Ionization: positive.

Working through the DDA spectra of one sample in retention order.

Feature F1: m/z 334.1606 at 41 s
60.045   0.124 C2H6NO+ / 70.065   0.222 C4H8N+ / 72.081   0.275 C4H10N+ / 84.081   0.382 C5H10N+ / 86.097   1.000 C5H12N+ /
87.100   0.198 / 110.071   0.148 C5H8N3+ / 114.066   0.574 C4H8N3O+ / 115.050   0.136 C4H7N2O2+ / 116.071   0.136 /
129.102   0.166 C6H13N2O+ / 132.102   0.198 C6H14NO2+ / 136.076   0.137 C8H10NO+ / 157.060   0.241 C6H9N2O3+ / 175.071   0.256 C6H11N2O4+ /
185.165   0.127 C10H21N2O+ / 186.168   0.141 / 281.150   0.120
Call: Likely formula C13H23N3O7 ([M+H]+, ion C13H24N3O7+). Class: Polypeptides. (p = 0.94)

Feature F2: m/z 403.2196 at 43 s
70.065   0.204 C4H8N+ / 72.081   0.688 C4H10N+ / 74.060   0.140 C3H8NO+ / 84.045   0.158 C4H6NO+ / 84.081   0.193 C5H10N+ /
86.097   1.000 C5H12N+ / 102.055   0.181 C4H8NO2+ / 129.066   0.073 C5H9N2O2+ / 129.102   0.073 C6H13N2O+ / 161.092   0.086 C6H13N2O3+ /
171.150   0.081 C9H19N2O+ / 173.093   0.085 C7H13N2O3+ / 187.109   0.249 C8H15N2O3+ / 189.123   0.218 C8H17N2O3+ / 201.088   0.253 C8H13N2O4+ /
203.140   0.170 C9H19N2O3+ / 215.103   0.181 C9H15N2O4+ / 215.140   0.141 C10H19N2O3+
Call: Likely formula C17H30N4O7 ([M+H]+, ion C17H31N4O7+). (p = 0.94)

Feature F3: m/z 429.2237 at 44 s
70.066   1.000 C4H8N+ / 72.081   0.210 C4H10N+ / 84.081   0.065 C5H10N+ / 86.097   0.103 C5H12N+ / 114.066   0.134 /
116.071   0.031 / 137.060   0.124 C8H9O2+ / 150.092   0.152 C9H12NO+ / 179.118   0.030 / 187.109   0.037 /
248.128   0.127 C14H18NO3+ / 250.144   0.167 C14H20NO3+ / 345.181   0.600 C19H25N2O4+ / 346.185   0.078 / 375.191   0.034 /
411.214   0.103 C20H31N2O7+ / 429.225   0.115 C20H33N2O8+ (precursor)
Call: Likely formula C20H32N2O8 ([M+H]+, ion C20H33N2O8+). (p = 0.91).
Ranked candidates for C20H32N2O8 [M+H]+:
- COc1cc(CCC(=O)NCCCCNCC(=O)C(O)C(O)C(O)CO)ccc1O (in silico), p=0.22
- something else, p=0.78

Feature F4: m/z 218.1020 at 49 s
60.045   0.154 C2H6NO+ / 72.081   0.764 C4H10N+ / 84.081   0.320 C5H10N+ / 86.097   0.478 C5H12N+ / 102.055   0.142 C4H8NO2+ /
112.076   0.625 C6H10NO+ / 114.066   0.380 / 120.081   1.000 C8H10N+ / 130.050   0.453 C5H8NO3+ / 130.087   0.257 C6H12NO2+ /
148.060   0.141 C5H10NO4+ / 158.081   0.451 C7H12NO3+ / 172.941   0.571 / 172.955   0.186 / 175.119   0.121 /
176.092   0.297 C7H14NO4+ / 190.952   0.702 / 194.944   0.600
Call: Likely formula C9H15NO5 ([M+H]+, ion C9H16NO5+). (p = 0.97)

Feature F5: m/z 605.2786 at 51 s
60.045   0.039 / 84.045   0.060 C4H6NO+ / 86.097   0.225 C5H12N+ / 87.056   0.043 C3H7N2O+ / 90.055   0.243 C3H8NO2+ /
102.055   0.183 C4H8NO2+ / 147.077   0.212 C5H11N2O3+ / 173.129   1.000 C8H17N2O2+ / 201.123   0.306 C9H17N2O3+ / 202.898   0.046 /
241.082   0.065 C10H13N2O5+ / 258.110   0.040 / 259.092   0.061 C10H15N2O6+ / 275.051   0.038 / 330.166   0.171 C14H24N3O6+ /
337.688   0.040 / 453.385   0.043 / 459.217   0.059
Call: Likely formula C24H40N6O12 ([M+H]+, ion C24H41N6O12+). (p = 0.97)

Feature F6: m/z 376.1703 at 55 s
70.065   0.227 C4H8N+ / 72.081   0.459 C4H10N+ / 74.060   0.079 C3H8NO+ / 84.044   0.585 C4H6NO+ / 84.081   0.397 C5H10N+ /
86.097   1.000 C5H12N+ / 88.039   0.238 C3H6NO2+ / 98.024   0.074 C4H4NO2+ / 102.055   0.472 C4H8NO2+ / 116.071   0.076 C5H10NO2+ /
132.102   0.428 C6H14NO2+ / 157.061   0.099 C6H9N2O3+ / 181.061   0.528 C8H9N2O3+ / 199.072   0.301 C8H11N2O4+ / 201.123   0.192 C9H17N2O3+ /
217.082   0.794 C8H13N2O5+ / 227.067   0.084 C9H11N2O5+ / 245.077   0.530 C9H13N2O6+
Call: Likely formula C15H25N3O8 ([M+H]+, ion C15H26N3O8+). Class: Polypeptides. (p = 0.96).
Ranked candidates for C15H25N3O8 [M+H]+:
- Asp-Glu-Leu, CC(C)CC(NC(=O)C(CCC(=O)O)NC(=O)C(N)CC(=O)O)C(=O)O, p=0.10
- Asp-Glu-Ile, CCC(C)C(NC(=O)C(CCC(=O)O)NC(=O)C(N)CC(=O)O)C(=O)O, p=0.07
- Glu-Asp-Ile, CCC(C)C(NC(=O)C(CC(=O)O)NC(=O)C(N)CCC(=O)O)C(=O)O, p=0.04
- something else, p=0.79

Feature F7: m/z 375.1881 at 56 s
70.066   0.231 C4H8N+ / 72.081   0.526 C4H10N+ / 84.044   0.294 C4H6NO+ / 84.081   0.259 C5H10N+ / 86.097   1.000 C5H12N+ /
88.039   0.157 C3H6NO2+ / 102.055   0.221 C4H8NO2+ / 129.102   0.171 C6H13N2O+ / 132.102   0.446 C6H14NO2+ / 143.118   0.156 C7H15N2O+ /
181.061   0.305 C8H9N2O3+ / 189.123   0.164 C8H17N2O3+ / 199.072   0.180 C8H11N2O4+ / 203.139   0.210 C9H19N2O3+ / 217.082   0.337 C8H13N2O5+ /
244.093   0.243 C9H14N3O5+ / 245.077   0.200 C9H13N2O6+ / 311.171   0.158 C14H23N4O4+
Call: Likely formula C15H26N4O7 ([M+H]+, ion C15H27N4O7+). (p = 0.98)

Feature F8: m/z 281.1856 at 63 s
69.070   0.037 / 70.065   0.034 / 72.081   0.172 C4H10N+ / 84.081   0.106 C5H10N+ / 86.097   1.000 C5H12N+ /
87.100   0.033 / 88.039   0.034 / 103.123   0.108 C5H15N2+ / 120.081   0.379 C8H10N+ / 129.102   0.087 C6H13N2O+ /
136.075   0.034 / 137.060   0.304 C8H9O2+ / 166.086   0.178 C9H12NO2+ / 179.071   0.036 / 200.071   0.038 /
235.108   0.071 / 264.159   0.109 C15H22NO3+ / 281.185   0.663 C15H25N2O3+ (precursor)
Call: The ion is C15H25N2O3+. (p = 1.00)

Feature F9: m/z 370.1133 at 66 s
70.065   0.109 C4H8N+ / 72.081   0.046 C4H10N+ / 84.081   0.181 C5H10N+ / 85.029   0.140 C4H5O2+ / 86.097   0.116 C5H12N+ /
97.028   0.044 C5H5O2+ / 110.071   0.161 / 129.102   0.079 / 130.087   0.039 / 136.076   0.047 C8H10NO+ /
147.114   0.041 / 162.055   1.000 C9H8NO2+ / 163.059   0.037 / 187.108   0.037 / 190.050   0.297 C10H8NO3+ /
208.061   0.392 C10H10NO4+ / 209.139   0.033 / 237.136   0.066
Call: Likely formula C16H19NO9 ([M+H]+, ion C16H20NO9+). (p = 0.99).
Ranked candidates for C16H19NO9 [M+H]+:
- 7-hydroxy-2-oxindole-3-acetic acid beta-glucoside, O=C(O)CC1C(=O)Nc2c(OC3OC(CO)C(O)C(O)C3O)cccc21, p=0.22
- something else, p=0.78

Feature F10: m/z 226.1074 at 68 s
70.066   0.068 C4H8N+ / 84.081   0.141 C5H10N+ / 86.097   0.125 C5H12N+ / 113.964   0.165 / 120.081   0.048 C8H10N+ /
131.974   0.049 / 134.096   0.202 C9H12N+ / 149.060   0.066 C9H9O2+ / 161.107   0.178 / 163.076   0.043 C10H11O2+ /
180.102   0.818 C10H14NO2+ / 181.145   0.142 / 184.005   0.059 / 184.969   0.130 / 204.016   0.046 /
208.097   0.049 C11H14NO3+ / 208.943   0.057 / 226.107   1.000 C11H16NO4+ (precursor)
Call: Likely formula C11H15NO4 ([M+H]+, ion C11H16NO4+). (p = 0.94)

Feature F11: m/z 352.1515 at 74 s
70.065   0.339 C4H8N+ / 72.081   0.686 C4H10N+ / 84.045   0.223 C4H6NO+ / 84.081   0.348 C5H10N+ / 86.096   0.652 C5H12N+ /
102.055   0.221 C4H8NO2+ / 110.072   0.121 / 120.081   1.000 C8H10N+ / 127.087   0.321 / 129.102   0.271 /
130.086   0.097 C6H12NO2+ / 136.076   0.111 C8H10NO+ / 141.066   0.821 / 143.118   0.296 / 147.113   0.097 /
159.077   0.635 / 166.087   0.695 C9H12NO2+ / 187.072   0.424
Call: The ion is C16H27KNO5+. This ion alone may not settle the call. (p = 0.92)

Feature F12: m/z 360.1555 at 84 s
70.065   0.245 C4H8N+ / 72.081   0.412 C4H10N+ / 84.044   0.078 C4H6NO+ / 84.081   0.188 C5H10N+ / 86.097   1.000 C5H12N+ /
104.053   0.071 / 129.102   0.161 C6H13N2O+ / 143.118   0.186 C7H15N2O+ / 145.076   0.106 C9H9N2+ / 147.113   0.090 C6H15N2O2+ /
154.065   0.164 C11H8N+ / 166.061   0.296 C7H8N3O2+ / 171.092   0.652 C11H11N2+ / 171.114   0.070 / 189.124   0.095 C8H17N2O3+ /
199.180   0.268 / 200.128   0.089 C10H18NO3+ / 215.082   0.423 C12H11N2O2+
Call: Likely formula C18H21N3O5 ([M+H]+, ion C18H22N3O5+). (p = 0.85).
Ranked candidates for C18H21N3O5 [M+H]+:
- CC(C)C(NC(=O)C1Cc2c([nH]c3ccccc23)C(C(=O)O)N1)C(=O)O (in silico), p=0.10
- something else, p=0.90
